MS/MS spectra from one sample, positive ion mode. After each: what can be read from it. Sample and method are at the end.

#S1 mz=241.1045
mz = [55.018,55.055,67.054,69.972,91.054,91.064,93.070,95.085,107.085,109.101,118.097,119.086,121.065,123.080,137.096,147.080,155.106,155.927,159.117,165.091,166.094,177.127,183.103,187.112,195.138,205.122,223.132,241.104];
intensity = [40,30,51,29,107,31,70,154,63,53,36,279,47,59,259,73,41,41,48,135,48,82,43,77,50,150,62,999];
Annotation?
Ion C10H18NaO5+, likely [M+Na]+ of C10H18O5; structure open. This ion alone may not settle the call. RT = 256 s.
Peak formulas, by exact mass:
- 241.104 C10H18NaO5+ (precursor)
- 165.091 C10H13O2+ loss of H5NaO3
- 155.106 C9H15O2+ loss of CH3NaO3
- 147.080 C10H11O+ loss of H7NaO4
- 137.096 C9H13O+ loss of CH5NaO4
- 123.080 C8H11O+ loss of C2H7NaO4
- 121.065 C8H9O+ loss of C2H9NaO4
- 119.086 C9H11+ loss of CH7NaO5
- 109.101 C8H13+ loss of C2H5NaO5
- 107.085 C8H11+ loss of C2H7NaO5
- 95.085 C7H11+ loss of C3H7NaO5
- 93.070 C7H9+ loss of C3H9NaO5
- 91.054 C7H7+ loss of C3H11NaO5
- 67.054 C5H7+ loss of C5H11NaO5
- 55.055 C4H7+ loss of C6H11NaO5
- 55.018 C3H3O+ loss of C7H15NaO4

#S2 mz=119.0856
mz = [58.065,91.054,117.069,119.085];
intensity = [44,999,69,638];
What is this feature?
The ion is C9H11+. RT = 264 s.
Peak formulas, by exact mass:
- 119.085 C9H11+ (precursor)
- 91.054 C7H7+ loss of C2H4

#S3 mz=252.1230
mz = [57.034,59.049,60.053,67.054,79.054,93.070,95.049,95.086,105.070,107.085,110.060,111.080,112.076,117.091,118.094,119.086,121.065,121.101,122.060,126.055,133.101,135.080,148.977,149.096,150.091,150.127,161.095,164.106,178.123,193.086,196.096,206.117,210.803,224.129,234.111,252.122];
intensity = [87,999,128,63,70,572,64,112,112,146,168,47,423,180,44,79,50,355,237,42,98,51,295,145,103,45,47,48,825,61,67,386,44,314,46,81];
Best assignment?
The ion is C13H18NO4+. RT = 270 s.
Peak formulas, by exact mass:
- 252.122 C13H18NO4+ (precursor)
- 234.111 C13H16NO3+ loss of H2O
- 224.129 C12H18NO3+ loss of CO
- 206.117 C12H16NO2+ loss of CH2O2
- 196.096 C10H14NO3+ loss of C3H4O
- 193.086 C11H13O3+ loss of C2H5NO
- 178.123 C11H16NO+ loss of C2H2O3
- 164.106 C10H14NO+ loss of C3H4O3
- 161.095 C11H13O+ loss of C2H5NO3
- 150.127 C10H16N+ loss of C3H2O4
- 150.091 C9H12NO+ loss of C4H6O3
- 149.096 C10H13O+ loss of C3H5NO3
- 135.080 C9H11O+ loss of C4H7NO3
- 133.101 C10H13+ loss of C3H5NO4
- 126.055 C6H8NO2+ loss of C7H10O2
- 122.060 C7H8NO+ loss of C6H10O3
- 121.101 C9H13+ loss of C4H5NO4
- 121.065 C8H9O+ loss of C5H9NO3
- 119.086 C9H11+ loss of C4H7NO4
- 117.091 C6H13O2+ loss of C7H5NO2
- 112.076 C6H10NO+ loss of C7H8O3
- 111.080 C7H11O+ loss of C6H7NO3
- 110.060 C6H8NO+ loss of C7H10O3
- 107.085 C8H11+ loss of C5H7NO4
- 105.070 C8H9+ loss of C5H9NO4
- 95.086 C7H11+ loss of C6H7NO4
- 95.049 C6H7O+ loss of C7H11NO3
- 93.070 C7H9+ loss of C6H9NO4
- 79.054 C6H7+ loss of C7H11NO4
- 67.054 C5H7+ loss of C8H11NO4
- 59.049 C3H7O+ loss of C10H11NO3
- 57.034 C3H5O+ loss of C10H13NO3

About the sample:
Sample origin: Mus musculus
MS platform: Q Exactive
Extract: 70% methanol
Genotype: Baat knockout
Material: blood serum
Study: BAAT knockout mouse metabolome
Repository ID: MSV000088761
